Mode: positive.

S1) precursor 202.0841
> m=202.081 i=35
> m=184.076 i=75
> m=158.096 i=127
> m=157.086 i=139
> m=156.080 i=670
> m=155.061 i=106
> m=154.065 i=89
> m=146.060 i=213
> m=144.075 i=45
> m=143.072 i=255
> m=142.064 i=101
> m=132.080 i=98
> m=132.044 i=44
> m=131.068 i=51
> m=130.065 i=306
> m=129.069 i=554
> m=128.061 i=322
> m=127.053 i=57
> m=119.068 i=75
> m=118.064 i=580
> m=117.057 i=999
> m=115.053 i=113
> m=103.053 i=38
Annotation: C12H12NO2+; most likely C12H11NO2 as [M+H]+. No structure assigned. Observed at 3.1 min.
Annotated peaks: 115.053: C9H7+ | 118.064: C8H8N+ | 127.053: C10H7+ | 129.069: C10H9+ | 130.065: C9H8N+ | 132.044: C8H6NO+ | 132.080: C9H10N+ | 142.064: C10H8N+ | 146.060: C9H8NO+ | 154.065: C11H8N+ | 156.080: C11H10N+ | 158.096: C11H12N+ | 184.076: C12H10NO+

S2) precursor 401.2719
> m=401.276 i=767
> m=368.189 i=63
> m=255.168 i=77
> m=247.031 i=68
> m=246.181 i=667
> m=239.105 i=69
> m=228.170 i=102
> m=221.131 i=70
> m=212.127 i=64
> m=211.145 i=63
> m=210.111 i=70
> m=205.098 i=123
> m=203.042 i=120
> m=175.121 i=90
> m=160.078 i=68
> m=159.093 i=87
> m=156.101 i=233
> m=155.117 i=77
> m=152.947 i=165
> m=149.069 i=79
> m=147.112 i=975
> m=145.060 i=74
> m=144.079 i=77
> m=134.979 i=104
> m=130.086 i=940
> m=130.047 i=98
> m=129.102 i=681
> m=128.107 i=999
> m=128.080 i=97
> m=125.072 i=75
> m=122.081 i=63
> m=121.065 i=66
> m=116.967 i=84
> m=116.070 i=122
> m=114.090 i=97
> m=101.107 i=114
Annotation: C19H37N4O5+; most likely C19H36N4O5 as [M+H]+. No structure assigned. Likely class: Polypeptides. Observed at 3.7 min.
Annotated peaks: 101.107: C5H13N2+ | 114.090: C6H12NO+ | 116.070: C5H10NO2+ | 121.065: C8H9O+ | 122.081: C4H12NO3+ | 125.072: C6H9N2O+ | 128.080: C5H10N3O+ | 128.107: C7H14NO+ | 129.102: C6H13N2O+ | 130.086: C6H12NO2+ | 144.079: C10H10N+ | 145.060: C5H9N2O3+ | 147.112: C6H15N2O2+ | 149.069: C8H9N2O+ | 155.117: C8H15N2O+ | 156.101: C8H14NO2+ | 175.121: C11H15N2+ | 203.042: C10H7N2O3+ | 205.098: C16H13+ | 210.111: C11H16NO3+ | 212.127: C11H18NO3+ | 228.170: C11H22N3O2+ | 401.276: C19H37N4O5+ precursor
Candidates for C19H36N4O5 [M+H]+, with the chance of each: CCC(C)C(NC(C)=O)C(=O)NC(C(=O)NC(CCCCN)C(=O)O)C(C)C (in silico) 0.06 | CC(=O)NC(CC(C)C)C(=O)NC(C(=O)NC(CCCCN)C(=O)O)C(C)C (in silico) 0.05 | none of these 0.89

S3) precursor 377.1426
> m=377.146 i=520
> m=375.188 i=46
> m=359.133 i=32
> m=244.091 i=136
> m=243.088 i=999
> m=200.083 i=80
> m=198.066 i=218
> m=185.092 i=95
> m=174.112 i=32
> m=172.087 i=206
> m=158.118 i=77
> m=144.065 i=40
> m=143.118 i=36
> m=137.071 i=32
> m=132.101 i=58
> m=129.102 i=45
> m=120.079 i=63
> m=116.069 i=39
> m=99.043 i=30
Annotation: [M+H]+ of C17H20N4O6. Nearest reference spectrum Riboflavin, c1(C)cc2c(cc1C)nc1c(=O)[nH]c(=O)nc-1n2CC(O)C(O)C(O)CO; the fit is partial, so an isomer is as likely. Belongs to Organoheterocyclic compounds > Pteridines and derivatives. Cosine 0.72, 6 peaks. Observed at 4.1 min.
Annotated peaks: 99.043: C5H7O2+ | 198.066: C11H8N3O+ | 243.088: C12H11N4O2+ | 359.133: C17H19N4O5+ | 377.146: C17H21N4O6+ precursor

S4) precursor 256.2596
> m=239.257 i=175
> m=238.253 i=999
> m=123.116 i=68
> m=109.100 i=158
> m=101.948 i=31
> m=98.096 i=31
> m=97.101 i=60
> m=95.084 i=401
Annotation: Level 4: C16H33NO | [M+H]+. Observed at 8.7 min.
Annotated peaks: 95.084: C7H11+ | 97.101: C7H13+ | 109.100: C8H13+ | 123.116: C9H15+ | 238.253: C16H32N+

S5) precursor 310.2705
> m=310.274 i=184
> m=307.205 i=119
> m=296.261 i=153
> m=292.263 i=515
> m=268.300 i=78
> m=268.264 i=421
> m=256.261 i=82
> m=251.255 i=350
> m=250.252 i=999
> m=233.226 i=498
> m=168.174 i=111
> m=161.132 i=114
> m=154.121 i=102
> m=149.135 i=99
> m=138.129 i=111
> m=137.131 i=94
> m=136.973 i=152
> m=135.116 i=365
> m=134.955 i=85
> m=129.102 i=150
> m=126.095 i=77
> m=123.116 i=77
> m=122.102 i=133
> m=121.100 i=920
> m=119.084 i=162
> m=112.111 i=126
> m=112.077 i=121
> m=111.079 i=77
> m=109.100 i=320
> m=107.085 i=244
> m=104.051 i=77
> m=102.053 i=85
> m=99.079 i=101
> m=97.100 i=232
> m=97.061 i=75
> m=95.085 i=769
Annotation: Best ion formula, uncertain: C19H36NO2+. Observed at 8.8 min.
Annotated peaks: 95.085: C7H11+ | 97.100: C7H13+ | 99.079: C6H11O+ | 102.053: C4H8NO2+ | 107.085: C8H11+ | 109.100: C8H13+ | 111.079: C7H11O+ | 112.077: C6H10NO+ | 112.111: C7H14N+ | 119.084: C9H11+ | 121.100: C9H13+ | 123.116: C9H15+ | 135.116: C10H15+ | 137.131: C10H17+ | 138.129: C9H16N+ | 154.121: C9H16NO+ | 161.132: C12H17+ | 168.174: C11H22N+ | 233.226: C17H29+ | 250.252: C17H32N+ | 256.261: C16H34NO+ | 268.264: C17H34NO+ | 292.263: C19H34NO+ | 310.274: C19H36NO2+ precursor

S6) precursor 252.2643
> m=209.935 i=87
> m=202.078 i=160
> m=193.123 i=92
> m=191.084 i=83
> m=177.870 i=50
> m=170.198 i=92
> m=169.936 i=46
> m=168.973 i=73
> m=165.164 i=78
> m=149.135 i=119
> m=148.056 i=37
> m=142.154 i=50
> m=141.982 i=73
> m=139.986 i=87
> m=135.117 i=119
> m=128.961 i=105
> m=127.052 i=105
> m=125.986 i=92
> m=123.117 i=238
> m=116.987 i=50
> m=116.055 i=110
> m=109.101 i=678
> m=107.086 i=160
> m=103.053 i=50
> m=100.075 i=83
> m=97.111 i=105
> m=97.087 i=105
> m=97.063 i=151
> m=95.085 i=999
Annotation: Composition C17H34N+; not identified further. May be an in-source fragment. Observed at 11.5 min.
Annotated peaks: 95.085: C7H11+ | 107.086: C8H11+ | 109.101: C8H13+ | 123.117: C9H15+ | 135.117: C10H15+ | 165.164: C12H21+

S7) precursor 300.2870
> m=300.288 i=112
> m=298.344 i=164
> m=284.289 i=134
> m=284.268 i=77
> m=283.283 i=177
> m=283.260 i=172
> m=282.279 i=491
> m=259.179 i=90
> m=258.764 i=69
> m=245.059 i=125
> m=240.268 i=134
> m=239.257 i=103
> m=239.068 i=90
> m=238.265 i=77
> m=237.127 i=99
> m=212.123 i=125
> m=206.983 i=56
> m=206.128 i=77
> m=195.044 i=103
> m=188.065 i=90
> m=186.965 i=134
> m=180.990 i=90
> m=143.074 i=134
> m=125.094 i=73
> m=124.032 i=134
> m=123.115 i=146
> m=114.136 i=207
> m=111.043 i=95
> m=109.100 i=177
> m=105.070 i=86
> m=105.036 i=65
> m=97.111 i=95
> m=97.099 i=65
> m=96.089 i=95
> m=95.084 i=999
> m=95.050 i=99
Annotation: Composition C18H38NO2+; not identified further. Observed at 12.0 min.
Annotated peaks: 95.050: C6H7O+ | 95.084: C7H11+ | 97.099: C7H13+ | 105.070: C8H9+ | 109.100: C8H13+ | 123.115: C9H15+ | 125.094: C8H13O+ | 240.268: C16H34N+ | 282.279: C18H36NO+ | 283.260: C18H35O2+ | 300.288: C18H38NO2+ precursor
Candidates for C18H37NO2 [M+H]+, with the chance of each: Palmitoylethanolamide, CCCCCCCCCCCCCCCC(=O)NCCO 0.07 | none of these 0.93

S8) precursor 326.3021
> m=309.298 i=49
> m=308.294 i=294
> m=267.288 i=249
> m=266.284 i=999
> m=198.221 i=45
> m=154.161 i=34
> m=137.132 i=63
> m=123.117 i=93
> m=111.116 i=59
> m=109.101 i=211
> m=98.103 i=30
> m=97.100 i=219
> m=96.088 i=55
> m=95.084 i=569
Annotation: Best ion formula, uncertain: C20H40NO2+. Observed at 12.2 min.
Annotated peaks: 95.084: C7H11+ | 97.100: C7H13+ | 109.101: C8H13+ | 111.116: C8H15+ | 123.117: C9H15+ | 137.132: C10H17+ | 198.221: C13H28N+ | 266.284: C18H36N+ | 308.294: C20H38NO+

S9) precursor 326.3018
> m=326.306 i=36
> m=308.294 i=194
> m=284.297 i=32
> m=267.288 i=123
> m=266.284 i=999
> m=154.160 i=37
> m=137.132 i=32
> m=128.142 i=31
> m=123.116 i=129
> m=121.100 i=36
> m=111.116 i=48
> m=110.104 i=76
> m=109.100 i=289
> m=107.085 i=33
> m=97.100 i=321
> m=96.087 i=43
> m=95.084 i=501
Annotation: Best ion formula, uncertain: C20H40NO2+. Observed at 12.2 min.
Annotated peaks: 95.084: C7H11+ | 97.100: C7H13+ | 109.100: C8H13+ | 111.116: C8H15+ | 123.116: C9H15+ | 266.284: C18H36N+ | 308.294: C20H38NO+ | 326.306: C20H40NO2+ precursor

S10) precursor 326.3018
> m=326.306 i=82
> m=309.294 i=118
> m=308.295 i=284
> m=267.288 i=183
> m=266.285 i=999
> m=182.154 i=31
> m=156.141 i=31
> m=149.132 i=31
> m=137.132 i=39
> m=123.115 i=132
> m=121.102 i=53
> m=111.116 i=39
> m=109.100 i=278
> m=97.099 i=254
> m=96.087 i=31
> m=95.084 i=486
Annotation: Best ion formula, uncertain: C20H40NO2+. Observed at 12.2 min.
Annotated peaks: 95.084: C7H11+ | 97.099: C7H13+ | 109.100: C8H13+ | 121.102: C9H13+ | 123.115: C9H15+ | 266.285: C18H36N+ | 308.295: C20H38NO+ | 326.306: C20H40NO2+ precursor

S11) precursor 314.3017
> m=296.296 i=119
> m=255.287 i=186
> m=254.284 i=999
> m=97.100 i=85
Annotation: C19H40NO2+; most likely C19H39NO2 as [M+H]+. No structure assigned. Likely class: Carboxylic acids and derivatives. Observed at 12.4 min.
Annotated peaks: 97.100: C7H13+ | 254.284: C17H36N+ | 296.296: C19H38NO+
Candidates for C19H39NO2 [M+H]+, with the chance of each: CCCCCCCCCCCCCCC(O)C(C)NC(C)=O (in silico) 0.10 | none of these 0.90

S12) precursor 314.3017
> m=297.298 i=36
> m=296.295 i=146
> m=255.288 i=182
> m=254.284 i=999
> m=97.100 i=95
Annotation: C19H40NO2+; most likely C19H39NO2 as [M+H]+. No structure assigned. Likely class: Carboxylic acids and derivatives. Observed at 12.5 min.
Annotated peaks: 97.100: C7H13+ | 254.284: C17H36N+ | 296.295: C19H38NO+
Candidates for C19H39NO2 [M+H]+, with the chance of each: CCCCCCCCCCCCCCC(O)C(C)NC(C)=O (in silico) 0.10 | none of these 0.90

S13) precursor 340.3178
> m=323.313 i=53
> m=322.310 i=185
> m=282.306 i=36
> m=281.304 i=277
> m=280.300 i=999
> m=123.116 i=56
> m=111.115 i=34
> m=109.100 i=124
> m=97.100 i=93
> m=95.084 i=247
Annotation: C21H42NO2+; most likely C21H41NO2 as [M+H]+. No structure assigned. Observed at 12.6 min.
Annotated peaks: 95.084: C7H11+ | 97.100: C7H13+ | 109.100: C8H13+ | 123.116: C9H15+ | 280.300: C19H38N+ | 322.310: C21H40NO+

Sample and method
Sample origin: Photorhabdus or Xenorhabdus
MS platform: impact
Preparation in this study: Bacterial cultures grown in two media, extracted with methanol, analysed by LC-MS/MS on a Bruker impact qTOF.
Extract: methanol
Material: bacterial culture extract
Method: Bruker impact qTOF LC-MS/MS
Study: PhotoXeno Thai screen
